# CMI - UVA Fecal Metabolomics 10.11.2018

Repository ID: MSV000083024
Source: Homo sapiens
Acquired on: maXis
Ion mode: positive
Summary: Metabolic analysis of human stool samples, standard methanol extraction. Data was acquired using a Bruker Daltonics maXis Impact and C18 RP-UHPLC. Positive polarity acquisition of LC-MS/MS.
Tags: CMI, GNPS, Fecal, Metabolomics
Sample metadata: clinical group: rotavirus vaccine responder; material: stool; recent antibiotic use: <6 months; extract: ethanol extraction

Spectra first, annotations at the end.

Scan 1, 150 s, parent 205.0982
[moz=188.072 | i=999 | assignment=C11H10NO2+ loss of NH3; moz=146.060 | i=261 | assignment=C9H8NO+ loss of C2H5NO; moz=118.065 | i=122 | assignment=C8H8N+ loss of C3H5NO2; moz=189.075 | i=108; moz=144.081 | i=73 | assignment=C10H10N+ loss of CH3NO2; moz=159.092 | i=60 | assignment=C10H11N2+ loss of CH2O2; moz=143.071 | i=50; moz=132.082 | i=45 | assignment=C9H10N+ loss of C2H3NO2]
Scan 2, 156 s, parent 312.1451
[moz=294.136 | i=999 | assignment=C15H20NO5+ loss of H2O; moz=276.124 | i=472 | assignment=C15H18NO4+ loss of 2 H2O; moz=248.130 | i=362 | assignment=C14H18NO3+ loss of CH2O2 + H2O; moz=120.081 | i=224 | assignment=C8H10N+; moz=295.137 | i=208; moz=145.074 | i=184; moz=132.082 | i=178 | assignment=C9H10N+; moz=91.054 | i=115 | assignment=C7H7+; moz=130.064 | i=115; moz=277.127 | i=108]
Scan 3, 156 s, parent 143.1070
[moz=143.108 | i=999 | assignment=C8H15O2+ (precursor); moz=125.096 | i=833 | assignment=C8H13O+ loss of H2O; moz=85.065 | i=310 | assignment=C5H9O+ loss of C3H6O; moz=107.086 | i=290 | assignment=C8H11+ loss of 2 H2O; moz=97.101 | i=187 | assignment=C7H13+ loss of CH2O2; moz=83.086 | i=134 | assignment=C6H11+ loss of C2H4O2; moz=81.070 | i=68 | assignment=C6H9+ loss of C2H6O2; moz=126.102 | i=57]
Scan 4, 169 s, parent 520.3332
[moz=133.086 | i=999 | assignment=C6H13O3+ (piece *CCOCCOCCO); moz=89.059 | i=670 | assignment=C4H9O2+ (piece *CCOCCO); moz=503.305 | i=620 | assignment=C22H47O12+ loss of NH3; moz=177.112 | i=579 | assignment=C8H17O4+ (piece *CCOCCOCCOCCO); moz=337.108 | i=195; moz=149.061 | i=150; moz=221.140 | i=120 | assignment=C10H21O5+ (piece *CCOCCOCCOCCOCCO); moz=504.313 | i=120; moz=87.044 | i=99 | assignment=C4H7O2+; moz=219.103 | i=95 | assignment=C13H15O3+]
Scan 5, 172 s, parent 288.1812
[moz=288.181 | i=999 | assignment=C14H26NO5+ (precursor); moz=172.134 | i=576 | assignment=C9H18NO2+; moz=228.161 | i=178 | assignment=C12H22NO3+ loss of C2H4O2; moz=116.072 | i=177 | assignment=C5H10NO2+; moz=154.123 | i=150 | assignment=C9H16NO+; moz=117.055 | i=117 | assignment=C5H9O3+; moz=210.149 | i=110 | assignment=C12H20NO2+ loss of C2H6O3; moz=270.174 | i=96; moz=99.046 | i=80; moz=84.044 | i=70 | assignment=C4H6NO+]
Scan 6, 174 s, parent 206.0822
[moz=206.083 | i=999 | assignment=C11H12NO3+ (precursor); moz=160.077 | i=919 | assignment=C10H10NO+ loss of CH2O2; moz=188.072 | i=852 | assignment=C11H10NO2+ loss of H2O; moz=130.066 | i=640 | assignment=C9H8N+ indolylmethyl (quinolinium); moz=118.065 | i=398 | assignment=C8H8N+ (piece *c1c[nH]c2ccccc12); moz=146.059 | i=332 | assignment=C9H8NO+ loss of C2H4O2; moz=173.060 | i=294; moz=170.062 | i=250; moz=115.054 | i=172 | assignment=C9H7+ loss of C2H5NO3; moz=144.080 | i=107]
Scan 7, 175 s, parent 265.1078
[moz=205.086 | i=999 | assignment=C12H13O3+ loss of C2H4O2; moz=190.064 | i=920 | assignment=C11H10O3+•; moz=173.061 | i=837 | assignment=C11H9O2+ loss of C3H8O3; moz=145.064 | i=690; moz=217.087 | i=579 | assignment=C13H13O3+ loss of CH4O2; moz=85.029 | i=384 | assignment=C4H5O2+; moz=93.070 | i=319 | assignment=C7H9+; moz=203.072 | i=285; moz=99.045 | i=282 | assignment=C5H7O2+; moz=115.053 | i=249]
Scan 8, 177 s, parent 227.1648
[moz=209.155 | i=999 | assignment=C13H21O2+ loss of H2O; moz=109.101 | i=614 | assignment=C8H13+; moz=151.112 | i=545 | assignment=C10H15O+ loss of C3H8O2; moz=127.112 | i=368 | assignment=C8H15O+; moz=123.080 | i=269 | assignment=C8H11O+; moz=125.096 | i=249 | assignment=C8H13O+; moz=107.086 | i=232 | assignment=C8H11+; moz=167.144 | i=217 | assignment=C11H19O+ loss of C2H4O2; moz=191.145 | i=187; moz=227.164 | i=161 | assignment=C13H23O3+ (precursor)]
Scan 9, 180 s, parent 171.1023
[moz=97.101 | i=999 | assignment=C7H13+ loss of C2H2O3; moz=125.096 | i=709 | assignment=C8H13O+ loss of CH2O2; moz=83.085 | i=496 | assignment=C6H11+ loss of C3H4O3; moz=107.087 | i=184 | assignment=C8H11+ loss of CH2O2 + H2O; moz=81.069 | i=167; moz=98.105 | i=118; moz=79.055 | i=114 | assignment=C6H7+ loss of C3H8O3; moz=171.102 | i=89 | assignment=C9H15O3+ (precursor); moz=111.082 | i=84 | assignment=C7H11O+ loss of C2H4O2; moz=83.049 | i=68 | assignment=C5H7O+ loss of C4H8O2]
Scan 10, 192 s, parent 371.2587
[moz=353.249 | i=999 | assignment=C24H33O2+ loss of H2O; moz=371.259 | i=505 | assignment=C24H35O3+ (precursor); moz=155.088 | i=261; moz=81.069 | i=254; moz=354.251 | i=224; moz=369.188 | i=202; moz=211.150 | i=193 | assignment=C16H19+; moz=171.117 | i=189 | assignment=C13H15+; moz=245.158 | i=185; moz=185.135 | i=164]
Scan 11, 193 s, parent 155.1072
[moz=95.085 | i=999 | assignment=C7H11+ loss of C2H4O2; moz=155.108 | i=945 | assignment=C9H15O2+ (precursor); moz=109.101 | i=749 | assignment=C8H13+ loss of CH2O2; moz=137.097 | i=389 | assignment=C9H13O+ loss of H2O; moz=85.028 | i=375 | assignment=C4H5O2+ loss of C5H10; moz=119.087 | i=334; moz=113.060 | i=158 | assignment=C6H9O2+ loss of C3H6; moz=99.081 | i=156 | assignment=C6H11O+ loss of C3H4O; moz=93.069 | i=154 | assignment=C7H9+ loss of C2H6O2; moz=96.089 | i=116]
Scan 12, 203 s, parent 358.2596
[moz=358.261 | i=999 | assignment=C19H36NO5+ (precursor); moz=163.075 | i=175 | assignment=C10H11O2+; moz=95.086 | i=164 | assignment=C7H11+; moz=137.135 | i=153; moz=155.144 | i=142 | assignment=C10H19O+; moz=85.030 | i=135; moz=81.070 | i=95 | assignment=C6H9+; moz=144.102 | i=69 | assignment=C7H14NO2+; moz=299.190 | i=65; moz=105.035 | i=43]
Scan 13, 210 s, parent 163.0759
[moz=105.033 | i=999 | assignment=C7H5O+ loss of C3H6O; moz=163.076 | i=998 | assignment=C10H11O2+ (precursor)]
Scan 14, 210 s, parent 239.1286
[moz=163.076 | i=999 | assignment=C10H11O2+ loss of C3H8O2; moz=105.033 | i=646 | assignment=C7H5O+; moz=164.079 | i=105; moz=106.037 | i=41]
Scan 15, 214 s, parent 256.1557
[moz=163.076 | i=999 | assignment=C10H11O2+ loss of C3H11NO2; moz=105.033 | i=716 | assignment=C7H5O+; moz=117.091 | i=154 | assignment=C6H13O2+; moz=239.128 | i=94 | assignment=C13H19O4+ loss of NH3; moz=197.012 | i=92; moz=106.036 | i=88; moz=179.001 | i=86; moz=164.079 | i=82; moz=215.025 | i=79; moz=206.090 | i=56]
Scan 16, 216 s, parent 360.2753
[moz=360.278 | i=999 | assignment=C19H38NO5+ (precursor); moz=85.029 | i=412 | assignment=C4H5O2+; moz=163.075 | i=186 | assignment=C10H11O2+; moz=105.032 | i=77; moz=144.101 | i=77 | assignment=C7H14NO2+; moz=81.070 | i=60 | assignment=C6H9+; moz=97.103 | i=54; moz=301.202 | i=53 | assignment=C16H29O5+ loss of C3H9N; moz=283.189 | i=50; moz=341.250 | i=47]
Scan 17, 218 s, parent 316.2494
[moz=316.250 | i=999 | assignment=C17H34NO4+ (precursor); moz=85.028 | i=685 | assignment=C4H5O2+; moz=257.176 | i=233 | assignment=C14H25O4+ loss of C3H9N; moz=149.060 | i=121 | assignment=C9H9O2+; moz=155.144 | i=53 | assignment=C10H19O+; moz=144.103 | i=39 | assignment=C7H14NO2+]
Scan 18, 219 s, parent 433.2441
[moz=227.128 | i=999 | assignment=C12H19O4+; moz=415.235 | i=816 | assignment=C21H35O8+ loss of H2O; moz=245.139 | i=529 | assignment=C12H21O5+; moz=189.114 | i=378; moz=125.097 | i=364 | assignment=C8H13O+; moz=97.101 | i=277 | assignment=C7H13+; moz=397.224 | i=255 | assignment=C21H33O7+ loss of 2 H2O; moz=228.133 | i=229; moz=171.102 | i=167 | assignment=C9H15O3+; moz=416.240 | i=120]
Scan 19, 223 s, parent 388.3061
[moz=388.307 | i=999 | assignment=C21H42NO5+ (precursor); moz=85.028 | i=358 | assignment=C4H5O2+; moz=311.224 | i=97; moz=355.263 | i=59; moz=107.087 | i=47; moz=144.101 | i=37 | assignment=C7H14NO2+; moz=211.131 | i=35; moz=353.244 | i=30; moz=312.223 | i=27; moz=109.102 | i=26 | assignment=C8H13+]
Scan 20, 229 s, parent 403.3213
[moz=385.312 | i=999 | assignment=C26H41O2+ loss of H2O; moz=367.304 | i=230; moz=403.327 | i=167; moz=159.116 | i=164; moz=253.199 | i=151; moz=239.180 | i=148; moz=386.316 | i=147; moz=157.100 | i=134; moz=145.102 | i=132 | assignment=C11H13+; moz=129.091 | i=113 | assignment=C7H13O2+]

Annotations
1 (205.0982): Putatively Tryptophan (C11H12N2O2, [M+H]+): NC(Cc1c[nH]c2ccccc12)C(=O)O The isomer O=C(O)CNCc1c[nH]c2ccccc12 fits about as well.
2 (312.1451): Likely formula C15H21NO6 ([M+H]+, ion C15H22NO6+).
Ranked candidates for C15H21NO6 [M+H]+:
- CC1OC(O)(CNC(Cc2ccccc2)C(=O)O)C(O)C1O (in silico), p=0.13
- none of these, p=0.87
3 (143.1070): Likely formula C8H14O2 ([M+H]+, ion C8H15O2+).
4 (520.3332): C22H46O12, seen as [M+NH4]+; assigned to undecaethylene glycol, OCCOCCOCCOCCOCCOCCOCCOCCOCCOCCOCCO.
Ranked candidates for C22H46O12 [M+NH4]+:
- undecaethylene glycol, OCCOCCOCCOCCOCCOCCOCCOCCOCCOCCOCCO, p=0.90
- none of these, p=0.10
5 (288.1812): Composition C14H26NO5+; not identified further.
6 (206.0822): [M+H]+, C11H11NO3, O=C(O)C(O)Cc1c[nH]c2ccccc12, Indolelactic acid [level 2] Isomers are not excluded.
7 (265.1078): Composition C14H17O5+; not identified further.
Ranked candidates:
- COc1cc(C2OCC3C(O)OCC23)cc(OC)c1O as [M+H-H2O]+, p=0.49
- COC(=O)C=CC=Cc1cc(OC)c(O)c(OC)c1 as [M+H]+, p=0.06
- none of these, p=0.45
8 (227.1648): Composition C13H23O3+; not identified further.
9 (171.1023): Composition C9H15O3+; not identified further.
Ranked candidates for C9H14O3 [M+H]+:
- 3-butyl-3-methyloxolane-2,5-dione, CCCCC1(C)CC(=O)OC1=O, p=0.06
- 4-butyloxane-2,6-dione, CCCCC1CC(=O)OC(=O)C1, p=0.04
- none of these, p=0.90
10 (371.2587): Composition C24H35O3+; not identified further.
11 (155.1072): Likely formula C9H14O2 ([M+H]+, ion C9H15O2+).
Ranked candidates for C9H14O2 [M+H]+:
- 5-pent-1-enyloxolan-2-one, CCCC=CC1CCC(=O)O1, p=0.14
- 5-(3-methylbut-1-enyl)oxolan-2-one, CC(C)C=CC1CCC(=O)O1, p=0.04
- none of these, p=0.82
12 (358.2596): CAR 12:1;O, C19H35NO5, [M+H]+; acylcarnitine by its class-specific fragments. Only the carbons, unsaturation and extra oxygens of the chain are known.
13 (163.0759): Composition C10H11O2+; not identified further. May be an in-source fragment.
14 (239.1286): Likely formula C13H18O4 ([M+H]+, ion C13H19O4+).
Ranked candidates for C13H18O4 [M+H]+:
- 1-(2-hydroxypropoxy)propan-2-yl benzoate, CC(O)COCC(C)OC(=O)c1ccccc1, p=0.30
- 3-(3-hydroxypropoxy)propyl benzoate, O=C(OCCCOCCCO)c1ccccc1, p=0.12
- 2-(2-hydroxypropoxy)propyl benzoate, CC(O)COC(C)COC(=O)c1ccccc1, p=0.06
- 1-(1-hydroxypropan-2-yloxy)propan-2-yl benzoate, CC(CO)OCC(C)OC(=O)c1ccccc1, p=0.06
- 2-(1-hydroxypropan-2-yloxy)propyl benzoate, CC(CO)OC(C)COC(=O)c1ccccc1, p=0.03
- none of these, p=0.43
15 (256.1557): Likely formula C13H18O4 ([M+NH4]+, ion C13H22NO4+).
Ranked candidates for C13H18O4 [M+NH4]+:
- 1-(2-hydroxypropoxy)propan-2-yl benzoate, CC(O)COCC(C)OC(=O)c1ccccc1, p=0.28
- 1-(1-hydroxypropan-2-yloxy)propan-2-yl benzoate, CC(CO)OCC(C)OC(=O)c1ccccc1, p=0.09
- 2-(2-hydroxypropoxy)propyl benzoate, CC(O)COC(C)COC(=O)c1ccccc1, p=0.07
- 2-(1-hydroxypropan-2-yloxy)propyl benzoate, CC(CO)OC(C)COC(=O)c1ccccc1, p=0.03
- none of these, p=0.53
16 (360.2753): Lipid: CAR 12:0;O (C19H37NO5, [M+H]+).
17 (316.2494): [M+H]+ of CAR 10:0, C17H33NO4 (rule-based lipid annotation). The spectrum gives chain length, not branching or attachment site.
18 (433.2441): Tentative composition C21H37O9+.
19 (388.3061): [M+H]+ of CAR 14:0;O, C21H41NO5 (rule-based lipid annotation). The places of the oxygens and of any double bond are not determined.
20 (403.3213): Composition C26H43O3+; not identified further. Likely class: Steroids and steroid derivatives.
